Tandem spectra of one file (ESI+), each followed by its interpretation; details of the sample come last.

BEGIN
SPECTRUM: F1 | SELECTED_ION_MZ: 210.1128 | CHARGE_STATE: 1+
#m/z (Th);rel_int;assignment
95.086;55;C7H11+
123.081;54;C8H11O+ (C3H5NO2 lost)
124.076;1000;C7H10NO+ (C4H6O2 lost)
164.107;229;C10H14NO+ (CH2O2 lost)
165.091;91;C10H13O2+ (CH3NO lost)
192.102;148;C11H14NO2+ (H2O lost)
210.112;347;C11H16NO3+ (precursor)
END
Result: C11H16NO3+; most likely C11H15NO3 as [M+H]+. No structure assigned. Estimated probability 0.78. RT = 3.1 min

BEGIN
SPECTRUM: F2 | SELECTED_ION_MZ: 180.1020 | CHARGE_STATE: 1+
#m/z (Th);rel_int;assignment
53.973;23;
110.097;29;C7H12N+ (C3H2O2 lost)
116.098;27;
120.081;145;C8H10N+ (C2H4O2 lost)
121.089;90;C8H11N+•
134.096;42;C9H12N+ (CH2O2 lost)
136.112;52;C9H14N+ (CO2 lost)
138.091;160;C8H12NO+ (C2H2O lost)
152.053;32;
162.092;75;C10H12NO+ (H2O lost)
180.102;1000;C10H14NO2+ (precursor)
END
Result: The ion is C10H14NO2+. Estimated probability 0.99. RT = 3.5 min

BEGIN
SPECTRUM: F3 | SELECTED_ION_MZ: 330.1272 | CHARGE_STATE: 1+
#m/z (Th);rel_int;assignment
120.081;179;C8H10N+
136.075;68;C8H10NO+
147.992;45;
149.071;475;C8H9N2O+
150.091;64;C9H12NO+
151.099;151;C9H13NO+•
168.102;398;C9H14NO2+
182.064;933;C9H12NOS+
224.869;37;
297.147;181;C17H19N3O2+•
330.127;1000;C17H20N3O2S+ (precursor)
END
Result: Level 2: Ufiprazole | C17H19N3O2S | [M+H]+ | COc1ccc2[nH]c(SCc3ncc(C)c(OC)c3C)nc2c1. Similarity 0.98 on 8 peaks. RT = 3.4 min

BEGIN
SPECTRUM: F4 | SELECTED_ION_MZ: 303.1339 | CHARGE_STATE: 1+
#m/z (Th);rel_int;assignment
124.076;262;C7H10NO+
180.102;1000;C10H14NO2+
229.134;68;C14H17N2O+ (C2H2O3 lost)
243.113;77;C14H15N2O2+ (C2H4O2 lost)
257.128;390;C15H17N2O2+ (CH2O2 lost)
285.124;365;C16H17N2O3+ (H2O lost)
303.135;60;C16H19N2O4+ (precursor)
END
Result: C16H19N2O4+; most likely C16H18N2O4 as [M+H]+. No structure assigned. Estimated probability 0.93. RT = 3.6 min.
Candidates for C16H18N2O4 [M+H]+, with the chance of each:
  17% C=CC1=C(C)C(=CC2=C(C)C(CCC(=O)O)C(=O)N2)NC1=O
  83% not listed

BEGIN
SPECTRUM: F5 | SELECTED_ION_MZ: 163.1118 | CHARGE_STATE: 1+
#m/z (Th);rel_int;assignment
55.019;40;C3H3O+
55.055;21;C4H7+
63.901;26;
65.964;26;
69.034;68;C4H5O+ (C7H10 lost)
79.055;74;C6H7+ (C5H8O lost)
83.950;30;
91.055;60;C7H7+ (C4H8O lost)
93.070;259;C7H9+ (C4H6O lost)
105.070;72;C8H9+ (C3H6O lost)
107.086;189;C8H11+ (C3H4O lost)
119.086;125;C9H11+ (C2H4O lost)
121.065;50;C8H9O+ (C3H6 lost)
121.101;206;C9H13+ (C2H2O lost)
135.081;64;C9H11O+ (C2H4 lost)
135.117;118;C10H15+ (CO lost)
139.824;28;
139.982;71;
140.030;30;
145.101;305;C11H13+ (H2O lost)
163.112;1000;C11H15O+ (precursor)
END
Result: The ion is C11H15O+. Estimated probability 1.00. RT = 2.6 min

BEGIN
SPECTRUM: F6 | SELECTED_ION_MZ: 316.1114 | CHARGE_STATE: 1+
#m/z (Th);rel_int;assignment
120.081;54;
136.076;265;C8H10NO+
137.083;252;C8H11NO+•
149.071;817;C8H9N2O+
154.087;311;
168.048;958;C8H10NOS+
244.237;40;
283.132;223;C16H17N3O2+•
316.111;1000;C16H18N3O2S+ (precursor)
END
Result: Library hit: Omeprazole 4-desmethylthioether; C16H17N3O2S; [M+H]+; COc1ccc2[nH]c(SCc3[nH]cc(C)c(=O)c3C)nc2c1. No standard was run, so an isomer is possible. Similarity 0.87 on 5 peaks. RT = 2.8 min

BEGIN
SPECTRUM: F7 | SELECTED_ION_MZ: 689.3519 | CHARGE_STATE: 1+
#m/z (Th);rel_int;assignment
70.066;405;C4H8N+
126.055;62;C6H8NO2+
211.972;56;
215.139;542;
231.114;71;C13H15N2O2+
312.191;1000;C13H24N6O3+•
571.455;60;
END
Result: C33H49N6O10+; most likely C33H48N6O10 as [M+H]+. No structure assigned. Estimated probability 0.96. RT = 3.0 min.
Candidates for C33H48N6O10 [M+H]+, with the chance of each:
  21% CC(C)C(NC(=O)C1CCCN1C(=O)C1CCCN1C(=O)C(NC(=O)C(Cc1ccccc1)NC(=O)C(N)CCC(=O)O)C(C)O)C(=O)O (in silico)
  79% not listed

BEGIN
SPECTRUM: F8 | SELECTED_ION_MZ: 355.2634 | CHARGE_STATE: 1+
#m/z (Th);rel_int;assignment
81.070;50;C6H9+
93.070;72;C7H9+
95.086;63;C7H11+
105.070;62;C8H9+
107.086;112;C8H11+
133.102;73;C10H13+
145.101;164;C11H13+
147.117;51;C11H15+
159.117;82;C12H15+
161.134;62;
173.133;73;C13H17+
199.149;72;C15H19+
213.164;155;C16H21+
227.181;83;C17H23+
241.195;99;C18H25+
243.263;50;
272.732;54;
337.254;253;C24H33O+ (H2O lost)
355.263;1000;C24H35O2+ (precursor)
END
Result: The ion is C24H35O2+. Estimated probability 1.00. RT = 4.0 min

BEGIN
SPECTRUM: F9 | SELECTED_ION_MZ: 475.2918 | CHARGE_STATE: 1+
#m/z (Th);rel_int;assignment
70.066;693;C4H8N+
72.081;102;C4H10N+
120.081;184;C8H10N+
219.149;101;C13H19N2O+
229.155;1000;C11H21N2O3+
END
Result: The ion is C25H39N4O5+. Estimated probability 1.00. RT = 3.3 min

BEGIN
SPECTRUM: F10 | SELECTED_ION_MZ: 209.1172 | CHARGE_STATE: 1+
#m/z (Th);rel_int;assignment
67.055;346;C5H7+
69.034;95;C4H5O+
79.055;57;C6H7+
81.070;147;C6H9+
93.071;273;C7H9+
95.050;537;C6H7O+
97.065;57;C6H9O+
99.044;51;C5H7O2+
105.070;101;C8H9+
107.086;302;C8H11+
117.070;69;C9H9+ (C3H8O3 lost)
119.086;310;C9H11+ (C3H6O3 lost)
121.065;146;C8H9O+ (C4H8O2 lost)
121.101;436;C9H13+ (C3H4O3 lost)
135.081;259;C9H11O+ (C3H6O2 lost)
135.117;193;C10H15+ (C2H2O3 lost)
145.101;435;C11H13+ (CH2O2 + H2O lost)
149.097;77;C10H13O+ (C2H4O2 lost)
163.112;1000;C11H15O+ (CH2O2 lost)
173.096;77;C12H13O+ (2 H2O lost)
191.107;337;C12H15O2+ (H2O lost)
209.117;201;C12H17O3+ (precursor)
END
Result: The ion is C12H17O3+. Estimated probability 1.00. RT = 2.6 min

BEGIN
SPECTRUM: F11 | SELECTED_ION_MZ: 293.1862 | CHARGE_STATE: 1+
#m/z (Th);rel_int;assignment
86.097;207;C5H12N+
120.081;1000;C8H10N+
146.117;318;C7H16NO2+
293.185;42;C16H25N2O3+ (precursor)
END
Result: C16H25N2O3+; most likely C16H24N2O3 as [M+H]+. No structure assigned. Estimated probability 0.99. RT = 3.3 min.
Candidates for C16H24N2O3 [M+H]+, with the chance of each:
  46% COC(=O)C(CC(C)C)NC(=O)C(N)Cc1ccccc1
  7% COC(=O)C(Cc1ccccc1)NC(=O)C(N)CC(C)C
  3% CCC(C)C(NC(=O)C(N)Cc1ccccc1)C(=O)OC (in silico)
  44% not listed

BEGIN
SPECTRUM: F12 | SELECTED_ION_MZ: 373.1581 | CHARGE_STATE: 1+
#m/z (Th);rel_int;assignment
72.081;120;C4H10N+
150.037;41;C8H8NS+
178.032;1000;C9H8NOS+
373.158;107;C20H25N2O3S+ (precursor)
END
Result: Desacetyldiltiazem, COc1ccc(C2Sc3ccccc3N(CCN(C)C)C(=O)C2O)cc1; C20H24N2O3S, [M+H]+. No standard was run. Estimated probability 0.99. RT = 3.5 min.
Candidates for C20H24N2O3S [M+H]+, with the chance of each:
  99% Desacetyldiltiazem, COc1ccc(C2Sc3ccccc3N(CCN(C)C)C(=O)C2O)cc1
  1% not listed

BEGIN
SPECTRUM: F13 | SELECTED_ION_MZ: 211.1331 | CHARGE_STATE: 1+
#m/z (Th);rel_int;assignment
69.071;105;C5H9+
81.070;66;C6H9+
85.065;49;C5H9O+
91.055;69;C7H7+
93.070;125;C7H9+
95.049;56;C6H7O+
105.070;112;C8H9+
107.086;58;C8H11+
109.065;127;C7H9O+
119.086;47;C9H11+ (C3H8O3 lost)
123.117;54;C9H15+ (C3H4O3 lost)
125.079;70;
131.086;70;C10H11+ (C2H8O3 lost)
133.101;1000;C10H13+ (C2H6O3 lost)
147.117;286;C11H15+ (CH2O2 + H2O lost)
151.075;94;C9H11O2+ (C3H8O lost)
151.112;767;C10H15O+ (C2H4O2 lost)
155.070;167;C8H11O3+ (C4H8 lost)
165.127;51;C11H17O+ (CH2O2 lost)
175.113;92;C12H15O+ (2 H2O lost)
193.123;292;C12H17O2+ (H2O lost)
211.133;145;C12H19O3+ (precursor)
END
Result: C12H18O3, seen as [M+H]+. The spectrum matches Jasmonic acid, CCC=CCC1C(=O)CCC1CC(=O)O (MSI level 2). A positional isomer or stereoisomer could give the same spectrum. RT = 2.7 min

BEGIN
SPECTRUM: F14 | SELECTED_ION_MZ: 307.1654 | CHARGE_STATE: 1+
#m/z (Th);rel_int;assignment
124.076;56;C7H10NO+
136.076;120;C8H10NO+
138.092;260;C8H12NO+
152.071;100;C8H10NO2+
164.071;1000;C9H10NO2+
182.081;144;C9H12NO3+
263.138;42;
END
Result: The ion is C16H23N2O4+. Estimated probability 0.99. RT = 3.1 min

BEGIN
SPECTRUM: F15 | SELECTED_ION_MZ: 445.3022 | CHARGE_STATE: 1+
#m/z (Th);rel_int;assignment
72.081;544;C4H10N+
86.097;1000;C5H12N+
120.066;50;C4H10NO3+
185.165;74;C10H21N2O+
199.181;557;C11H23N2O+
201.123;59;C9H17N2O3+
203.141;67;C9H19N2O3+
215.140;80;C10H19N2O3+
219.134;287;C9H19N2O4+
227.175;486;C12H23N2O2+
243.135;77;C11H19N2O4+
326.244;44;C17H32N3O3+
END
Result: C21H41N4O6+; most likely C21H40N4O6 as [M+H]+. No structure assigned. Estimated probability 0.96. RT = 2.6 min

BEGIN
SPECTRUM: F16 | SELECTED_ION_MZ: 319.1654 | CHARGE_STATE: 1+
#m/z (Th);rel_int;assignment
148.076;889;C9H10NO+
166.086;1000;C9H12NO2+
176.071;56;C10H10NO2+
194.082;438;C10H12NO3+
231.150;41;C14H19N2O+ (C3H4O3 lost)
259.145;61;C15H19N2O2+ (C2H4O2 lost)
273.160;232;C16H21N2O2+ (CH2O2 lost)
301.154;174;
END
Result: C17H23N2O4+; most likely C17H22N2O4 as [M+H]+. No structure assigned. Estimated probability 0.95. RT = 3.5 min

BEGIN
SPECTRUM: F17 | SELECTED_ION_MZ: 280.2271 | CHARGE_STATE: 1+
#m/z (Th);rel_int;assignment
57.969;50;
67.055;498;C5H7+
72.082;295;C4H10N+
81.071;630;C6H9+
121.101;132;C9H13+
163.148;1000;C12H19+
235.169;132;C15H23O2+ (C2H7N lost)
280.228;424;C17H30NO2+ (precursor)
END
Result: C17H30NO2+; most likely C17H29NO2 as [M+H]+. No structure assigned. Estimated probability 0.91. RT = 3.3 min.
Candidates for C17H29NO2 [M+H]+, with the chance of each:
  16% 2-(dimethylamino)ethyl 3,5-dimethyladamantane-1-carboxylate, CN(C)CCOC(=O)C12CC3CC(C)(CC(C)(C3)C1)C2
  84% not listed

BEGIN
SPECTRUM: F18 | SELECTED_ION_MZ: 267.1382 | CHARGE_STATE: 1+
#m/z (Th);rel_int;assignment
107.050;1000;C7H7O+
121.065;100;C8H9O+
123.081;74;C8H11O+
133.065;406;C9H9O+
147.081;183;C10H11O+
159.080;105;C11H11O+
173.097;79;C12H13O+ (C6H6O lost)
204.156;45;
217.755;44;
248.014;43;
END
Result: The ion is C18H19O2+. Estimated probability 1.00. RT = 3.7 min

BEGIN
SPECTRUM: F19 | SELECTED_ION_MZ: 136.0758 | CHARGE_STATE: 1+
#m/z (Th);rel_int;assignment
53.002;43;C3HO+ (C5H9N lost)
55.935;73;
82.069;51;
83.957;48;
91.055;141;C7H7+ (CH3NO lost)
108.081;73;C7H10N+ (CO lost)
136.076;1000;C8H10NO+ (precursor)
END
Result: The ion is C8H10NO+. Estimated probability 0.92. RT = 3.1 min

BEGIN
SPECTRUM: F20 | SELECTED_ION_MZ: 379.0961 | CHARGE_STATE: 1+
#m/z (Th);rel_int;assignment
70.066;364;C4H8N+
190.032;78;C10H8NOS+
236.013;41;
236.038;1000;C11H10NO3S+
333.090;224;
379.095;283;C17H19N2O6S+ (precursor)
END
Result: C17H19N2O6S+; most likely C17H18N2O6S as [M+H]+. No structure assigned. Estimated probability 0.95. RT = 3.4 min

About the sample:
Organism or sample type: Homo sapiens
Mass spectrometer: Q Exactive
Study design: Human fecal samples collected from participants at several sites over a series of study days, analysed by untargeted LC-MS/MS. This follow-up extends an earlier dataset; the design appears to be a time series per participant, with blanks, standards and wash runs for quality control.
Preparation in this study: Fecal extracts analysed by C18 reversed-phase UHPLC, positive polarity LC-MS/MS on a Q Exactive.
Time: day 01
Method: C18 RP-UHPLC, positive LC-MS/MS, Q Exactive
Material: feces
Title: SEED - Hyperbaric Follow-Up Nov 2020
